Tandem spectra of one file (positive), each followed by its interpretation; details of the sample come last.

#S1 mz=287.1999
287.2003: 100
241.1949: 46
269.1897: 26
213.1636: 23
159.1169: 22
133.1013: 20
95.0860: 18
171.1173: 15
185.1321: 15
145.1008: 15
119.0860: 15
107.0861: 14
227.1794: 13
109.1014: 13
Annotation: Composition C19H27O2+; not identified further. Estimated probability 1.00. RT = 4.2 min.
Annotated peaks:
95.0860 C7H11+ (C12H16O2 lost)
107.0861 C8H11+ (C11H16O2 lost)
109.1014 C8H13+ (C11H14O2 lost)
119.0860 C9H11+ (C10H16O2 lost)
133.1013 C10H13+ (C9H14O2 lost)
145.1008 C11H13+ (C8H14O2 lost)
159.1169 C12H15+ (C7H12O2 lost)
171.1173 C13H15+ (C6H12O2 lost)
185.1321 C14H17+ (C5H10O2 lost)
213.1636 C16H21+ (C3H6O2 lost)
227.1794 C17H23+ (C2H4O2 lost)
241.1949 C18H25+ (CH2O2 lost)
269.1897 C19H25O+ (H2O lost)
287.2003 precursor

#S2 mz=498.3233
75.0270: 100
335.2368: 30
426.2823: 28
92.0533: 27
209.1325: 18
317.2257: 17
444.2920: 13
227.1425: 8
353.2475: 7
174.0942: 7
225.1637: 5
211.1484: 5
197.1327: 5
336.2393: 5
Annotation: Likely formula C27H47NO5S ([M+H]+, ion C27H48NO5S+). Likely class: Steroids and steroid derivatives. Estimated probability 0.97. RT = 4.2 min.
Annotated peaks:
75.0270 C3H7S+
92.0533 C3H10NS+
174.0942 C8H16NOS+
197.1327 C15H17+
209.1325 C16H17+
211.1484 C16H19+
225.1637 C17H21+
335.2368 C24H31O+ (C3H17NO4S lost)
353.2475 C24H33O2+ (C3H15NO3S lost)
426.2823 C27H40NOS+ (H8O4 lost)
Chance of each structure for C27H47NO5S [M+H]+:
CSCCNC(=O)CCC(C)C1CCC2C3C(O)C(O)C4CC(O)CCC4(C)C3CC(O)C12C (in silico) 0.14
CSCCNC(=O)CCC(C)C1CCC2C3C(O)CC4(O)CC(O)CCC4(C)C3CC(O)C12C (in silico) 0.03
something else 0.83

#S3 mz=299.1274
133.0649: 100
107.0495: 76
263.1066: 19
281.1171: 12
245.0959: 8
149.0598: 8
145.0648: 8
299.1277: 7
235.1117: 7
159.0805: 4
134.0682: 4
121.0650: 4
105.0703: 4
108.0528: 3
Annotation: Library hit: Enterolactone; C18H18O4; [M+H]+; O=C1OCC(Cc2cccc(O)c2)C1Cc1cccc(O)c1. A positional isomer or stereoisomer could give the same spectrum. RT = 4.2 min.
Annotated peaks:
105.0703 C8H9+ (C10H10O4 lost)
107.0495 C7H7O+ (C11H12O3 lost)
121.0650 C8H9O+ (C10H10O3 lost)
133.0649 C9H9O+ (C9H10O3 lost)
145.0648 C10H9O+ (C8H10O3 lost)
149.0598 C9H9O2+ (C9H10O2 lost)
159.0805 C11H11O+ (C7H8O3 lost)
235.1117 C17H15O+ (CH2O2 + H2O lost)
245.0959 C18H13O+ (3 H2O lost)
263.1066 C18H15O2+ (2 H2O lost)
281.1171 C18H17O3+ (H2O lost)
299.1277 precursor

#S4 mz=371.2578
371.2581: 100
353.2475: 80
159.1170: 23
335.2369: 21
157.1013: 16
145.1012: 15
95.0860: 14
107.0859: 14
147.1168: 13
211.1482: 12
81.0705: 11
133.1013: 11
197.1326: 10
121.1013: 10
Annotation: Composition C24H35O3+; not identified further. Estimated probability 1.00. RT = 4.2 min.
Annotated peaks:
81.0705 C6H9+
95.0860 C7H11+
107.0859 C8H11+
121.1013 C9H13+
133.1013 C10H13+
145.1012 C11H13+
147.1168 C11H15+
157.1013 C12H13+
159.1170 C12H15+
197.1326 C15H17+ (C9H18O3 lost)
211.1482 C16H19+ (C8H16O3 lost)
335.2369 C24H31O+ (2 H2O lost)
353.2475 C24H33O2+ (H2O lost)
371.2581 precursor

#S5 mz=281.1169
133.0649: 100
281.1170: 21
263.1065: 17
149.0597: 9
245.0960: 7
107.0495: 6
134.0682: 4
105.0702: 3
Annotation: Composition C18H17O3+; not identified further. Estimated probability 0.98. RT = 4.2 min.
Annotated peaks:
107.0495 C7H7O+ (C11H10O2 lost)
133.0649 C9H9O+ (C9H8O2 lost)
149.0597 C9H9O2+ (C9H8O lost)
245.0960 C18H13O+ (2 H2O lost)
263.1065 C18H15O2+ (H2O lost)
281.1170 precursor
Chance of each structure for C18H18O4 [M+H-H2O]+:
Enterolactone, O=C1OCC(Cc2cccc(O)c2)C1Cc1cccc(O)c1 0.30
something else 0.70

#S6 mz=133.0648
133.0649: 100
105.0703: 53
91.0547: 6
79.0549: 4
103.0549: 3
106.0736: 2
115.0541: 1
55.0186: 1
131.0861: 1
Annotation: Composition C9H9O+; not identified further. Estimated probability 1.00. RT = 4.2 min.
Annotated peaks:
79.0549 C6H7+ (C3H2O lost)
91.0547 C7H7+ (C2H2O lost)
103.0549 C8H7+ (CH2O lost)
105.0703 C8H9+ (CO lost)
133.0649 precursor

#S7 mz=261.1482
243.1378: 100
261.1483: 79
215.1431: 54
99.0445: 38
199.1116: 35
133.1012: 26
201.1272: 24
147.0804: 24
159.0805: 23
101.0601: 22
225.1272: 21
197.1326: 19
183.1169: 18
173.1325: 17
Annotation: Likely formula C16H20O3 ([M+H]+, ion C16H21O3+). Estimated probability 0.81. RT = 4.2 min.
Annotated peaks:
99.0445 C5H7O2+ (C11H14O lost)
101.0601 C5H9O2+ (C11H12O lost)
133.1012 C10H13+ (C6H8O3 lost)
147.0804 C10H11O+ (C6H10O2 lost)
159.0805 C11H11O+ (C5H10O2 lost)
173.1325 C13H17+ (C3H4O3 lost)
183.1169 C14H15+ (C2H6O3 lost)
197.1326 C15H17+ (CH2O2 + H2O lost)
199.1116 C14H15O+ (C2H6O2 lost)
201.1272 C14H17O+ (C2H4O2 lost)
215.1431 C15H19O+ (CH2O2 lost)
225.1272 C16H17O+ (2 H2O lost)
243.1378 C16H19O2+ (H2O lost)
261.1483 precursor
Chance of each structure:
CC(O)C=CC1C=CC(=O)C1=CCCCCCC(=O)O as [M+H-H2O]+ 0.05
CC=CCC1C=CC(=O)C1=CCC1CCCC(=O)O1 as [M+H]+ 0.05
something else 0.90

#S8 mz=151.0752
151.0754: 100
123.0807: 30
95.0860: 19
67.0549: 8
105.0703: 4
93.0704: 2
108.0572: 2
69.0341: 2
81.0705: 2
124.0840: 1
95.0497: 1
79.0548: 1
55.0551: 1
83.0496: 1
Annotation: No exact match. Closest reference: 4-Methylcatechol, Cc1ccc(O)c(O)c1 ([M+H]+ 125.0597), shifted by +26.0157 (+C2H2). Formula C9H10O2, [M+H]+. Probably C2H2 more (two carbons and a double bond); the site is not known. Treat the relationship as a lead only. RT = 4.2 min.
Annotated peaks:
55.0551 C4H7+ (C5H4O2 lost)
67.0549 C5H7+ (C4H4O2 lost)
69.0341 C4H5O+ (C5H6O lost)
79.0548 C6H7+ (C3H4O2 lost)
81.0705 C6H9+ (C3H2O2 lost)
83.0496 C5H7O+ (C4H4O lost)
93.0704 C7H9+ (C2H2O2 lost)
95.0497 C6H7O+ (C3H4O lost)
95.0860 C7H11+ (C2O2 lost)
105.0703 C8H9+ (CH2O2 lost)
123.0807 C8H11O+ (CO lost)
151.0754 precursor

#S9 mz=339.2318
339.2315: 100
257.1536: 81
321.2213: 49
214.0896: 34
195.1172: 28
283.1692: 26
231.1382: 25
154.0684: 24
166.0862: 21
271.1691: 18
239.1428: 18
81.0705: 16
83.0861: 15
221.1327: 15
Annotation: Composition C23H31O2+; not identified further. Another ion of the same compound would help confirm this. Estimated probability 0.96. RT = 4.2 min.
Annotated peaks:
81.0705 C6H9+
83.0861 C6H11+
195.1172 C15H15+ (C8H16O2 lost)
221.1327 C17H17+ (C6H14O2 lost)
231.1382 C15H19O2+ (C8H12 lost)
239.1428 C17H19O+ (C6H12O lost)
257.1536 C17H21O2+ (C6H10 lost)
271.1691 C18H23O2+ (C5H8 lost)
283.1692 C19H23O2+ (C4H8 lost)
321.2213 C23H29O+ (H2O lost)
339.2315 precursor

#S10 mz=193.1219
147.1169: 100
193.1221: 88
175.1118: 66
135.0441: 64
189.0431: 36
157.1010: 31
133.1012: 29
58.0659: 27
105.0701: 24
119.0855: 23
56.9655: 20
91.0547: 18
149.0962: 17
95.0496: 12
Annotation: Composition C12H17O2+; not identified further. Estimated probability 1.00. RT = 4.3 min.
Annotated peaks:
91.0547 C7H7+ (C5H10O2 lost)
95.0496 C6H7O+ (C6H10O lost)
105.0701 C8H9+ (C4H8O2 lost)
119.0855 C9H11+ (C3H6O2 lost)
133.1012 C10H13+ (C2H4O2 lost)
135.0441 C8H7O2+ (C4H10 lost)
147.1169 C11H15+ (CH2O2 lost)
149.0962 C10H13O+ (C2H4O lost)
157.1010 C12H13+ (2 H2O lost)
175.1118 C12H15O+ (H2O lost)
193.1221 precursor

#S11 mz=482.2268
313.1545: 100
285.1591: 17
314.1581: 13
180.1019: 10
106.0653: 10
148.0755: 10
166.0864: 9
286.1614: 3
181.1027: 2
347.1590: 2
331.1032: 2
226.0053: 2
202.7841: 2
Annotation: No annotation. RT = 4.3 min

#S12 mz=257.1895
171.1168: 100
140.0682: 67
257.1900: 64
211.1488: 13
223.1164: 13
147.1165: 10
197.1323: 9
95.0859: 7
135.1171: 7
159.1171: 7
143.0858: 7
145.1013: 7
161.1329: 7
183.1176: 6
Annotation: Composition C18H25O+; not identified further. Estimated probability 0.99. RT = 4.3 min.
Annotated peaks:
95.0859 C7H11+ (C11H14O lost)
135.1171 C10H15+ (C8H10O lost)
143.0858 C11H11+ (C7H14O lost)
145.1013 C11H13+ (C7H12O lost)
147.1165 C11H15+ (C7H10O lost)
159.1171 C12H15+ (C6H10O lost)
161.1329 C12H17+ (C6H8O lost)
171.1168 C13H15+ (C5H10O lost)
183.1176 C14H15+ (C4H10O lost)
197.1323 C15H17+ (C3H8O lost)
211.1488 C16H19+ (C2H6O lost)
257.1900 precursor

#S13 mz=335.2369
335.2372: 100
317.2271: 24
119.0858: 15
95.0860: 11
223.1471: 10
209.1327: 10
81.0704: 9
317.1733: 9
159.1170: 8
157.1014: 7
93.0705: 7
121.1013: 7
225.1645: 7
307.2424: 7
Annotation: Tentative composition C24H31O+. Estimated probability 0.84. RT = 4.3 min.
Annotated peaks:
81.0704 C6H9+
93.0705 C7H9+
95.0860 C7H11+
119.0858 C9H11+
121.1013 C9H13+
157.1014 C12H13+ (C12H18O lost)
159.1170 C12H15+ (C12H16O lost)
209.1327 C16H17+ (C8H14O lost)
225.1645 C17H21+ (C7H10O lost)
307.2424 C23H31+ (CO lost)
317.2271 C24H29+ (H2O lost)
335.2372 precursor

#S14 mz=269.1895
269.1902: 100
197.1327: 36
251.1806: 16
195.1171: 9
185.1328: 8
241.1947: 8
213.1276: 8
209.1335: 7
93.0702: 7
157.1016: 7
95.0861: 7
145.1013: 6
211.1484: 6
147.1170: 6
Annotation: Composition C19H25O+; not identified further. Estimated probability 1.00. RT = 4.3 min.
Annotated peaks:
93.0702 C7H9+ (C12H16O lost)
95.0861 C7H11+ (C12H14O lost)
145.1013 C11H13+ (C8H12O lost)
147.1170 C11H15+ (C8H10O lost)
157.1016 C12H13+ (C7H12O lost)
185.1328 C14H17+ (C5H8O lost)
195.1171 C15H15+ (C4H10O lost)
197.1327 C15H17+ (C4H8O lost)
209.1335 C16H17+ (C3H8O lost)
211.1484 C16H19+ (C3H6O lost)
213.1276 C15H17O+ (C4H8 lost)
241.1947 C18H25+ (CO lost)
251.1806 C19H23+ (H2O lost)
269.1902 precursor

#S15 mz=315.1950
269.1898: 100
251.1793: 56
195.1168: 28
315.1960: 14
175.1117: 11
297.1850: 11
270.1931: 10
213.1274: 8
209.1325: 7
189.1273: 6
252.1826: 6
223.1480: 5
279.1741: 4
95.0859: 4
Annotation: Composition C20H27O3+; not identified further. Estimated probability 1.00. RT = 4.4 min.
Annotated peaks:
95.0859 C7H11+
175.1117 C12H15O+ (C8H12O2 lost)
189.1273 C13H17O+ (C7H10O2 lost)
195.1168 C15H15+ (C5H12O3 lost)
209.1325 C16H17+ (C4H10O3 lost)
213.1274 C15H17O+ (C5H10O2 lost)
223.1480 C17H19+ (C3H8O3 lost)
251.1793 C19H23+ (CH2O2 + H2O lost)
269.1898 C19H25O+ (CH2O2 lost)
279.1741 C20H23O+ (2 H2O lost)
297.1850 C20H25O2+ (H2O lost)
315.1960 precursor

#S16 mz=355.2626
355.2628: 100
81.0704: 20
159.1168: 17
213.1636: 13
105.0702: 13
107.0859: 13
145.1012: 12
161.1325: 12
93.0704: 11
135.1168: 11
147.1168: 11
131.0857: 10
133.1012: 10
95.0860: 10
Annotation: Composition C24H35O2+; not identified further. Estimated probability 1.00. RT = 4.4 min.
Annotated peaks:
81.0704 C6H9+
93.0704 C7H9+
95.0860 C7H11+
105.0702 C8H9+
107.0859 C8H11+
131.0857 C10H11+
133.1012 C10H13+
135.1168 C10H15+
145.1012 C11H13+
147.1168 C11H15+
159.1168 C12H15+ (C12H20O2 lost)
161.1325 C12H17+ (C12H18O2 lost)
213.1636 C16H21+ (C8H14O2 lost)
355.2628 precursor

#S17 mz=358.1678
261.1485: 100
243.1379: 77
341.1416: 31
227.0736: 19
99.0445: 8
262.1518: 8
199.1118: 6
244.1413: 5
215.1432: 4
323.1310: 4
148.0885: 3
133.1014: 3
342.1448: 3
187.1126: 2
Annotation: Likely formula C17H24O5S ([M+NH4]+, ion C17H28NO5S+). Estimated probability 0.97. RT = 4.4 min.
Annotated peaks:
99.0445 C5H7O2+
199.1118 C14H15O+ (C3H13NO4S lost)
215.1432 C15H19O+ (C2H9NO4S lost)
227.0736 C11H15O3S+ (C6H13NO2 lost)
243.1379 C16H19O2+ (CH9NO3S lost)
261.1485 C16H21O3+ (CH7NO2S lost)
323.1310 C17H23O4S+ (H2O + NH3 lost)
341.1416 C17H25O5S+ (NH3 lost)

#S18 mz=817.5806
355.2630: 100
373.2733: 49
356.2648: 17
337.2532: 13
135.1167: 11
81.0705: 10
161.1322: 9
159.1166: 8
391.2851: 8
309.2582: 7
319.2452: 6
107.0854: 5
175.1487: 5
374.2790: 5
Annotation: Composition C48H81O10+; not identified further. Estimated probability 1.00. RT = 4.4 min.
Annotated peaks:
81.0705 C6H9+
107.0854 C8H11+
135.1167 C10H15+
159.1166 C12H15+
161.1322 C12H17+
175.1487 C13H19+
309.2582 C23H33+
337.2532 C24H33O+
355.2630 C24H35O2+
373.2733 C24H37O3+
391.2851 C24H39O4+
Chance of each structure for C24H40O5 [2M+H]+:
Muricholic acid, CC(CCC(=O)O)C1CCC2C3C(O)C(O)C4CC(O)CCC4(C)C3CCC12C 0.30
something else 0.70

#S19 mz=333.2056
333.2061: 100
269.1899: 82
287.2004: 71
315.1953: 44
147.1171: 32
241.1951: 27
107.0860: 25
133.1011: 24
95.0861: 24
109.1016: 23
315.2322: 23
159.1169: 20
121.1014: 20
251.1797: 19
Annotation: Likely formula C20H28O4 ([M+H]+, ion C20H29O4+). Estimated probability 0.93. RT = 4.4 min.
Annotated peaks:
95.0861 C7H11+
107.0860 C8H11+
109.1016 C8H13+
121.1014 C9H13+
133.1011 C10H13+
147.1171 C11H15+ (C9H14O4 lost)
159.1169 C12H15+ (C8H14O4 lost)
241.1951 C18H25+ (C2H4O4 lost)
251.1797 C19H23+ (CH6O4 lost)
269.1899 C19H25O+ (CH2O2 + H2O lost)
287.2004 C19H27O2+ (CH2O2 lost)
315.1953 C20H27O3+ (H2O lost)
333.2061 precursor

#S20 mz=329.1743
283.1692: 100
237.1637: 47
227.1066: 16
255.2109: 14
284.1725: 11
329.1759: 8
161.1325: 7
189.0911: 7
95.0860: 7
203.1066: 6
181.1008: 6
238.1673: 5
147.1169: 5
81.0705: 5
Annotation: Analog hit: Gibberellin A12 | C=C1CC23CC1CCC2C1(C)CCCC(C)(C(=O)O)C1C3C(=O)O | [M+H]+ | delta -4.0313 | -H4. Likely C20H24O4, observed as [M+H]+. The formula is firmer than the structure. RT = 4.4 min.
Annotated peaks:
81.0705 C6H9+
95.0860 C7H11+
147.1169 C11H15+ (C9H10O4 lost)
161.1325 C12H17+ (C8H8O4 lost)
181.1008 C14H13+ (C6H12O4 lost)
189.0911 C12H13O2+ (C8H12O2 lost)
227.1066 C15H15O2+ (C5H10O2 lost)
237.1637 C18H21+ (C2H4O4 lost)
283.1692 C19H23O2+ (CH2O2 lost)
329.1759 precursor

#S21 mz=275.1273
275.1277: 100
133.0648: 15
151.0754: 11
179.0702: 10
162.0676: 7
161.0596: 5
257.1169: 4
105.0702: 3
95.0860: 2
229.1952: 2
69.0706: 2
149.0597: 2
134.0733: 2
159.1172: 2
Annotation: Composition C16H19O4+; not identified further. Estimated probability 1.00. RT = 4.4 min.
Annotated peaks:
69.0706 C5H9+
95.0860 C7H11+ (C9H8O4 lost)
105.0702 C8H9+ (C8H10O4 lost)
133.0648 C9H9O+ (C7H10O3 lost)
134.0733 C9H10O+•
149.0597 C9H9O2+ (C7H10O2 lost)
151.0754 C9H11O2+ (C7H8O2 lost)
159.1172 C12H15+ (C4H4O4 lost)
161.0596 C10H9O2+ (C6H10O2 lost)
162.0676 C10H10O2+•
179.0702 C10H11O3+ (C6H8O lost)
257.1169 C16H17O3+ (H2O lost)
275.1277 precursor

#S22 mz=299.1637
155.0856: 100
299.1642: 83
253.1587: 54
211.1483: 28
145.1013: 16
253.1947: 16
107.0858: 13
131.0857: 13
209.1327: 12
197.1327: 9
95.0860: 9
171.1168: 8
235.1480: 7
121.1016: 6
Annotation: Composition C19H23O3+; not identified further. Estimated probability 1.00. RT = 4.4 min.
Annotated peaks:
95.0860 C7H11+
107.0858 C8H11+ (C11H12O3 lost)
121.1016 C9H13+ (C10H10O3 lost)
131.0857 C10H11+ (C9H12O3 lost)
145.1013 C11H13+ (C8H10O3 lost)
155.0856 C12H11+ (C7H12O3 lost)
171.1168 C13H15+ (C6H8O3 lost)
197.1327 C15H17+ (C4H6O3 lost)
209.1327 C16H17+ (C3H6O3 lost)
211.1483 C16H19+ (C3H4O3 lost)
235.1480 C18H19+ (CH2O2 + H2O lost)
253.1587 C18H21O+ (CH2O2 lost)
299.1642 precursor

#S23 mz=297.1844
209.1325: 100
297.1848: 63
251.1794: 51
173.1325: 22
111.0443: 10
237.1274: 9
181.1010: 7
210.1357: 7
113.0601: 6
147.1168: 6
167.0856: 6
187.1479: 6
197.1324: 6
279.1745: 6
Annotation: Composition C20H25O2+; not identified further. Estimated probability 1.00. RT = 4.5 min.
Annotated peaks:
111.0443 C6H7O2+ (C14H18 lost)
113.0601 C6H9O2+ (C14H16 lost)
147.1168 C11H15+ (C9H10O2 lost)
167.0856 C13H11+ (C7H14O2 lost)
173.1325 C13H17+ (C7H8O2 lost)
181.1010 C14H13+ (C6H12O2 lost)
187.1479 C14H19+ (C6H6O2 lost)
197.1324 C15H17+ (C5H8O2 lost)
209.1325 C16H17+ (C4H8O2 lost)
237.1274 C17H17O+ (C3H8O lost)
251.1794 C19H23+ (CH2O2 lost)
279.1745 C20H23O+ (H2O lost)
297.1848 precursor

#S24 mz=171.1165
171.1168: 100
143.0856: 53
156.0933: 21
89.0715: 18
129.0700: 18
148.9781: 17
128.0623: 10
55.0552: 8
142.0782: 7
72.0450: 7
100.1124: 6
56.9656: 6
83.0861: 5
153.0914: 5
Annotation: Composition C13H15+; not identified further. Estimated probability 0.95. RT = 4.5 min.
Annotated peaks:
55.0552 C4H7+ (C9H8 lost)
83.0861 C6H11+ (C7H4 lost)
128.0623 C10H8+•
129.0700 C10H9+ (C3H6 lost)
142.0782 C11H10+•
143.0856 C11H11+ (C2H4 lost)
156.0933 C12H12+•
171.1168 precursor

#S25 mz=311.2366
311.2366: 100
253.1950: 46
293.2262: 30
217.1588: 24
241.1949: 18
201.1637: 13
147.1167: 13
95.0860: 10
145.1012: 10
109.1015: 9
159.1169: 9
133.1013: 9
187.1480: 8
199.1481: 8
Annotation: Composition C22H31O+; not identified further. Estimated probability 0.99. RT = 4.5 min.
Annotated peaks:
95.0860 C7H11+
109.1015 C8H13+
133.1013 C10H13+ (C12H18O lost)
145.1012 C11H13+ (C11H18O lost)
147.1167 C11H15+ (C11H16O lost)
159.1169 C12H15+ (C10H16O lost)
187.1480 C14H19+ (C8H12O lost)
199.1481 C15H19+ (C7H12O lost)
201.1637 C15H21+ (C7H10O lost)
217.1588 C15H21O+ (C7H10 lost)
241.1949 C18H25+ (C4H6O lost)
253.1950 C19H25+ (C3H6O lost)
293.2262 C22H29+ (H2O lost)
311.2366 precursor

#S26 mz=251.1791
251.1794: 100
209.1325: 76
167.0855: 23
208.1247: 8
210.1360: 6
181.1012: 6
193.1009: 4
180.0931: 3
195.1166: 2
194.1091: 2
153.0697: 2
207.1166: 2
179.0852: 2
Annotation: Composition C19H23+; not identified further. Estimated probability 1.00. RT = 4.5 min.
Annotated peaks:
167.0855 C13H11+ (C6H12 lost)
181.1012 C14H13+ (C5H10 lost)
193.1009 C15H13+ (C4H10 lost)
208.1247 C16H16+•
209.1325 C16H17+ (C3H6 lost)
251.1794 precursor

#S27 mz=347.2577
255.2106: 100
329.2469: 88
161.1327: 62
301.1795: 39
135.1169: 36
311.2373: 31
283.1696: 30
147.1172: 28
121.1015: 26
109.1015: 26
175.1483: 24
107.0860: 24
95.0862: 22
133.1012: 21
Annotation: Composition C22H35O3+; not identified further. Estimated probability 1.00. RT = 4.5 min.
Annotated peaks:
95.0862 C7H11+
107.0860 C8H11+
109.1015 C8H13+
121.1015 C9H13+
133.1012 C10H13+
135.1169 C10H15+
147.1172 C11H15+
161.1327 C12H17+ (C10H18O3 lost)
175.1483 C13H19+ (C9H16O3 lost)
255.2106 C19H27+ (C3H8O3 lost)
311.2373 C22H31O+ (2 H2O lost)
Chance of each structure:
CC1C(=O)OC2CC3C4CCC5CC(O)CCC5(C)C4CCC3(C)C21 as [M+H]+ 0.13
Dinordeoxycholic acid, CC(C(=O)O)C1CCC2C3CCC4CC(O)CCC4(C)C3CC(O)C12C as [M+H-H2O]+ 0.06
Bis-nor-chenodeoxycholic-acid, CC(C(=O)O)C1CCC2C3C(O)CC4CC(O)CCC4(C)C3CCC12C as [M+H-H2O]+ 0.04
something else 0.77

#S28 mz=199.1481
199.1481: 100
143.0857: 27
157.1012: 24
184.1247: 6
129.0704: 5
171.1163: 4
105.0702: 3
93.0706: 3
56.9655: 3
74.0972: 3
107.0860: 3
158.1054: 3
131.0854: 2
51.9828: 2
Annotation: Composition C15H19+; not identified further. May be an in-source fragment. Estimated probability 1.00. RT = 4.5 min.
Annotated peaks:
93.0706 C7H9+ (C8H10 lost)
105.0702 C8H9+ (C7H10 lost)
107.0860 C8H11+ (C7H8 lost)
129.0704 C10H9+ (C5H10 lost)
131.0854 C10H11+ (C5H8 lost)
143.0857 C11H11+ (C4H8 lost)
157.1012 C12H13+ (C3H6 lost)
171.1163 C13H15+ (C2H4 lost)
184.1247 C14H16+•
199.1481 precursor

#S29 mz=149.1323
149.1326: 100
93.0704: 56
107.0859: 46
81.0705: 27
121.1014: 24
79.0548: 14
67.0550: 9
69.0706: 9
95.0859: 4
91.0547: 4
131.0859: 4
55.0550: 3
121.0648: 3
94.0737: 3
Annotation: Composition C11H17+; not identified further. Estimated probability 1.00. RT = 4.5 min.
Annotated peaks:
55.0550 C4H7+ (C7H10 lost)
67.0550 C5H7+ (C6H10 lost)
69.0706 C5H9+ (C6H8 lost)
79.0548 C6H7+ (C5H10 lost)
81.0705 C6H9+ (C5H8 lost)
91.0547 C7H7+ (C4H10 lost)
93.0704 C7H9+ (C4H8 lost)
95.0859 C7H11+ (C4H6 lost)
107.0859 C8H11+ (C3H6 lost)
121.1014 C9H13+ (C2H4 lost)
149.1326 precursor

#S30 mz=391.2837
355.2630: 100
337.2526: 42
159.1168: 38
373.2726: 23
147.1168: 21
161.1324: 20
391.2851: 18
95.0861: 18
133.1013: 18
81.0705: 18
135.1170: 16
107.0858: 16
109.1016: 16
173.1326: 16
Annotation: Likely formula C24H38O4 ([M+H]+, ion C24H39O4+). Estimated probability 0.80. RT = 4.6 min.
Annotated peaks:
81.0705 C6H9+
95.0861 C7H11+
107.0858 C8H11+
109.1016 C8H13+
133.1013 C10H13+
135.1170 C10H15+
147.1168 C11H15+
159.1168 C12H15+
161.1324 C12H17+
173.1326 C13H17+
337.2526 C24H33O+ (3 H2O lost)
355.2630 C24H35O2+ (2 H2O lost)
391.2851 precursor
Chance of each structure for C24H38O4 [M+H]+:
CC(CCC(=O)O)C1CCC2C3CC(=O)C4CC(O)CCC4(C)C3CCC12C 0.09
3beta,7beta-Dihydroxychol-5-en-24-oic Acid, CC(CCC(=O)O)C1CCC2C3C(O)C=C4CC(O)CCC4(C)C3CCC12C 0.05
something else 0.86

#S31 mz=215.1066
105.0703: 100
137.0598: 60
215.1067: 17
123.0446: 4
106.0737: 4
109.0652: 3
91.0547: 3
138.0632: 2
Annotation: Composition C14H15O2+; not identified further. Likely class: Stilbenes. Estimated probability 1.00. RT = 4.6 min.
Annotated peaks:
105.0703 C8H9+ (C6H6O2 lost)
137.0598 C8H9O2+ (C6H6 lost)
215.1067 precursor

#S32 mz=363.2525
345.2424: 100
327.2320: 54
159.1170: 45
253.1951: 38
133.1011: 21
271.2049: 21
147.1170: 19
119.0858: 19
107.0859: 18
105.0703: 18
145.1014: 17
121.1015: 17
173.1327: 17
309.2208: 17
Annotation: Likely formula C22H34O4 ([M+H]+, ion C22H35O4+). Estimated probability 0.83. RT = 4.6 min.
Annotated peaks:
105.0703 C8H9+
107.0859 C8H11+
119.0858 C9H11+
121.1015 C9H13+
133.1011 C10H13+
145.1014 C11H13+
147.1170 C11H15+
159.1170 C12H15+
173.1327 C13H17+ (C9H18O4 lost)
253.1951 C19H25+ (C3H10O4 lost)
327.2320 C22H31O2+ (2 H2O lost)
345.2424 C22H33O3+ (H2O lost)
Chance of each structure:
Dinorhyocholic acid, CC(C(=O)O)C1CCC2C3C(O)C(O)C4CC(O)CCC4(C)C3CCC12C as [M+H-H2O]+ 0.12
CC1C(=O)OC2CC3C4CCC5CC(O)C(O)CC5(C)C4CCC3(C)C21 as [M+H]+ 0.09
CC(C(=O)O)C1CCC2C3CCC4CC(O)CCC4(C)C3C(=O)CC12C as [M+H]+ 0.08
Dinoravicholic acid, CC(C(=O)O)C1C(O)CC2C3C(O)CC4CC(O)CCC4(C)C3CCC21C as [M+H-H2O]+ 0.07
something else 0.64

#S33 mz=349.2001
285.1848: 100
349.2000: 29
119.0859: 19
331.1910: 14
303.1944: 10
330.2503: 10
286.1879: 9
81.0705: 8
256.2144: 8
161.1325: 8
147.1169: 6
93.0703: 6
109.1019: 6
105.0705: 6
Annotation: Likely formula C20H28O5 ([M+H]+, ion C20H29O5+). Estimated probability 0.90. RT = 4.6 min.
Annotated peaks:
81.0705 C6H9+
93.0703 C7H9+
105.0705 C8H9+
109.1019 C8H13+
119.0859 C9H11+
147.1169 C11H15+
161.1325 C12H17+ (C8H12O5 lost)
285.1848 C19H25O2+ (CH2O2 + H2O lost)
331.1910 C20H27O4+ (H2O lost)
349.2000 precursor

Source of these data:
Organism: Rattus norvegicus
Acquired on: Q Exactive
Run details: material: feces; time: time point 2; extract: methanol-water methanol-water (1:1); method: C18 reverse phase, positive mode, Q Exactive; latitude and longitude as deposited: 42.06 N, 87.67 W; strain: Sprague Dawley; treatment: control diet
Title: ONR Primary - Stool and Plasma
Tags: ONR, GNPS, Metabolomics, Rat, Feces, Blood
